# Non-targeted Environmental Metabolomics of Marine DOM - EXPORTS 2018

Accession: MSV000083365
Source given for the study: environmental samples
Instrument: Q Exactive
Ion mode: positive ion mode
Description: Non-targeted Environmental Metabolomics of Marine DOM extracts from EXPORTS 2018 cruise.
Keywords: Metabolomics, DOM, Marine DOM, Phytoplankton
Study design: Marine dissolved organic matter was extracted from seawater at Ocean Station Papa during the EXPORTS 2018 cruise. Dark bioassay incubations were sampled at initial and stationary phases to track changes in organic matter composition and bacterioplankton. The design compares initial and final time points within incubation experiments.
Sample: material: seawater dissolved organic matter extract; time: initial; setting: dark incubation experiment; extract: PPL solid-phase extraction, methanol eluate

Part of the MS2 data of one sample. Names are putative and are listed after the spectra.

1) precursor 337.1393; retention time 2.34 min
strong [50-100%]: 337.1400 [C16H21N2O6+ precursor]. medium [15-50%]: 319.1291 [C16H19N2O5+]. weak [0-15%]: 273.1215 [C12H19NO6+•]	275.1395 [C15H19N2O3+]	291.0956	291.1336 [C15H19N2O4+]	293.1500 [C15H21N2O4+]	301.1182 [C16H17N2O4+]	319.0919	319.1659.
2) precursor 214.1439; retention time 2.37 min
strong [50-100%]: 214.1437 [C11H20NO3+ precursor]. medium [15-50%]: 136.1122 [C9H14N+]	196.1333 [C11H18NO2+]. weak [0-15%]: 119.0857 [C9H11+]	133.1013 [C10H13+]	138.1279 [C9H16N+]	142.0864 [C7H12NO2+]	154.1228 [C9H16NO+]	178.1227 [C11H16NO+]	196.0967.
3) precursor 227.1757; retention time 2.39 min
strong [50-100%]: 227.1755 [C12H23N2O2+ precursor]. medium [15-50%]: 96.0808 [C6H10N+]	114.0914 [C6H12NO+]	209.1649 [C12H21N2O+]. weak [0-15%]: 79.0544 [C6H7+]	113.1073 [C6H13N2+]	115.0753 [C6H11O2+].
4) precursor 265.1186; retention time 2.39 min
strong [50-100%]: 265.1190 [C13H17N2O4+ precursor]. medium [15-50%]: 247.1081 [C13H15N2O3+]. weak [0-15%]: 201.1031 [C12H13N2O+]	203.1182 [C12H15N2O+]	219.1141	220.0965 [C12H14NO3+]	221.1286 [C12H17N2O2+]	229.0979 [C13H13N2O2+]	247.1445	248.0916 [C13H14NO4+].
5) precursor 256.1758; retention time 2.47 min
strong [50-100%]: 89.0598 [C4H9O2+]	133.0860 [C6H13O3+]	239.1492 [C10H23O6+]. weak [0-15%]: 151.0966 [C6H15O4+]	177.1123 [C8H17O4+]	195.1228 [C8H19O5+].
6) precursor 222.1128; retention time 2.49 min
strong [50-100%]: 176.1072 [C11H14NO+]	204.1025 [C12H14NO2+]	222.1123 [C12H16NO3+ precursor]. medium [15-50%]: 204.1209. weak [0-15%]: 147.0680 [C9H9NO+•]	161.0837 [C10H11NO+•].
7) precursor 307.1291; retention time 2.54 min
strong [50-100%]: 307.1295 [C15H19N2O5+ precursor]. medium [15-50%]: 245.1289 [C14H17N2O2+]	271.1081 [C15H15N2O3+]	289.1184 [C15H17N2O4+]. weak [0-15%]: 84.0811 [C5H10N+]	178.1102 [C10H14N2O+•]	247.1080 [C13H15N2O3+]	263.1396 [C14H19N2O3+]	275.1031 [C14H15N2O4+]	289.0822.
8) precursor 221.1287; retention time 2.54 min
strong [50-100%]: 221.1285 [C12H17N2O2+ precursor]. medium [15-50%]: 203.1180 [C12H15N2O+]. weak [0-15%]: 101.0599 [C5H9O2+]	111.0440 [C6H7O2+]	138.0789	146.0840	175.0882	175.1234 [C11H15N2+]	177.1024 [C10H13N2O+]	203.0815.
9) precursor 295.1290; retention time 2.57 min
strong [50-100%]: 295.1295 [C14H19N2O5+ precursor]. medium [15-50%]: 231.1136 [C13H15N2O2+]	277.1179 [C14H17N2O4+]. weak [0-15%]: 215.0829	233.0934	233.1286 [C13H17N2O2+]	249.1247	259.0712	259.1080 [C14H15N2O3+]	277.0832.
10) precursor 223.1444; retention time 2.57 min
strong [50-100%]: 120.0809 [C8H10N+]	223.1447 [C12H19N2O2+ precursor]. medium [15-50%]: 166.0865 [C9H12NO2+]	205.1051	205.1340 [C12H17N2O+]. weak [0-15%]: 135.0918 [C8H11N2+]	150.1154 [C9H14N2+•]	177.1017 [C10H13N2O+]	177.1112	205.0135.
11) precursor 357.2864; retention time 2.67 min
strong [50-100%]: 357.2864 [C18H37N4O3+ precursor]. medium [15-50%]: 114.0915 [C6H12NO+]	227.1757 [C12H23N2O2+]	244.2023 [C12H26N3O2+]. weak [0-15%]: 96.0809 [C6H10N+]	131.1180 [C6H15N2O+]	209.1651 [C12H21N2O+]	322.2487 [C18H32N3O2+]	339.2759 [C18H35N4O2+]	340.2599 [C18H34N3O3+].
12) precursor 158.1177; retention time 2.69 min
strong [50-100%]: 100.0758 [C5H10NO+]	158.1178 [C8H16NO2+ precursor]. medium [15-50%]: 125.0026	126.0914 [C7H12NO+]. weak [0-15%]: 97.0077	106.9921	115.0467	124.0521.
13) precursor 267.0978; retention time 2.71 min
strong [50-100%]: 207.0768 [C10H11N2O3+]	267.0982 [C12H15N2O5+ precursor]. medium [15-50%]: 235.1079	249.1245. weak [0-15%]: 117.0548 [C5H9O3+]	166.0863 [C9H12NO2+]	217.0977	221.1292	249.0875 [C12H13N2O4+]	250.1077.
14) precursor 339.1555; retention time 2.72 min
strong [50-100%]: 339.1562 [C16H23N2O6+ precursor]. medium [15-50%]: 307.1290 [C15H19N2O5+]	321.1067	321.1447 [C16H21N2O5+]. weak [0-15%]: 114.0915 [C6H12NO+]	289.1177 [C15H17N2O4+]	293.1102	294.1340 [C15H20NO5+]	303.1330	322.1308.
15) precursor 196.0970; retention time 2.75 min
strong [50-100%]: 196.0970 [C10H14NO3+ precursor]. weak [0-15%]: 136.0757 [C8H10NO+]	137.0598 [C8H9O2+]	150.0915 [C9H12NO+]	154.0864 [C8H12NO2+]	164.0707 [C9H10NO2+]	168.1020 [C9H14NO2+]	178.0494	178.0863 [C10H12NO2+]	178.1210.
16) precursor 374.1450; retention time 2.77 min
strong [50-100%]: 293.1025 [C15H17O6+]	321.0972 [C16H17O7+]	339.1081 [C16H19O8+]. medium [15-50%]: 114.0914	231.1018 [C14H15O3+]	247.0965 [C14H15O4+]	275.0916 [C15H15O5+]	311.1132 [C15H19O7+]	321.1339	357.1157.
17) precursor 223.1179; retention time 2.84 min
strong [50-100%]: 117.0546 [C5H9O3+]. weak [0-15%]: 87.0442 [C4H7O2+]	89.0598 [C4H9O2+]	95.0492 [C6H7O+]	127.0753 [C7H11O2+]	141.0547 [C7H9O3+]	155.0704 [C8H11O3+]	205.0983	205.1339.
18) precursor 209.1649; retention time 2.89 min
strong [50-100%]: 100.1122 [C6H14N+]	209.1647 [C12H21N2O+ precursor]. medium [15-50%]: 83.0857 [C6H11+]	139.0866 [C7H11N2O+]	164.1072 [C10H14NO+]	191.0809	192.1019. weak [0-15%]: 82.0653 [C5H8N+]	110.0601 [C6H8NO+]	127.0867 [C6H11N2O+].
19) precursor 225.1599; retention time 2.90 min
strong [50-100%]: 225.1596 [C12H21N2O2+ precursor]. medium [15-50%]: 111.0918 [C6H11N2+]	112.0758 [C6H10NO+]	114.0914 [C6H12NO+]. weak [0-15%]: 84.0810 [C5H10N+]	96.0808 [C6H10N+]	113.1074 [C6H13N2+]	196.1332 [C11H18NO2+]	207.1502 [C12H19N2O+]	208.1331 [C12H18NO2+].
20) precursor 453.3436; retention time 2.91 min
strong [50-100%]: 227.1754 [C12H23N2O2+]. medium [15-50%]: 100.1120 [C6H14N+]	209.1649 [C12H21N2O+].

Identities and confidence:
1 (337.1393): Tentative composition C16H21N2O6+.
2 (214.1439): Ion formula C11H20NO3+; adduct and structure open.
3 (227.1757): Ion formula C12H23N2O2+; adduct and structure open.
4 (265.1186): Ion formula C13H17N2O4+; adduct and structure open.
5 (256.1758): C10H22O6, seen as [M+NH4]+; assigned to pentaethylene glycol, OCCOCCOCCOCCOCCO.
Structure candidates for C10H22O6 [M+NH4]+, most likely first: 91% pentaethylene glycol, OCCOCCOCCOCCOCCO; 9% not listed
6 (222.1128): Ion C12H16NO3+, likely [M+H]+ of C12H15NO3; structure open.
7 (307.1291): Ion formula C15H19N2O5+; adduct and structure open.
8 (221.1287): Ion formula C12H17N2O2+; adduct and structure open.
9 (295.1290): Ion formula C14H19N2O5+; adduct and structure open.
10 (223.1444): Ion formula C12H19N2O2+; adduct and structure open.
11 (357.2864): Ion C18H37N4O3+, likely [M+H]+ of C18H36N4O3; structure open.
Structure candidates for C18H36N4O3 [M+H]+, most likely first: 21% NCCCCCC(=O)NCCCCCC(=O)NCCCCCC(N)=O (in silico); 79% not listed
12 (158.1177): Ion formula C8H16NO2+; adduct and structure open.
13 (267.0978): Ion C12H15N2O5+, likely [M+H]+ of C12H14N2O5; structure open.
14 (339.1555): Ion formula C16H23N2O6+; adduct and structure open.
Structure candidates for C16H22N2O6 [M+H]+, most likely first: 13% Pyriferine b, C=C1CCC(OC)C(=O)C1=C(O)C1(C)NC(=O)CCC(N)C(=O)O1; 87% not listed
15 (196.0970): Ion formula C10H14NO3+; adduct and structure open.
16 (374.1450): Ion formula C16H24NO9+; adduct and structure open.
17 (223.1179): Ion C9H19O6+, likely [M+H]+ of C9H18O6; structure open.
18 (209.1649): Ion formula C12H21N2O+; adduct and structure open.
19 (225.1599): Ion formula C12H21N2O2+; adduct and structure open.
20 (453.3436): Ion formula C24H45N4O4+; adduct and structure open.
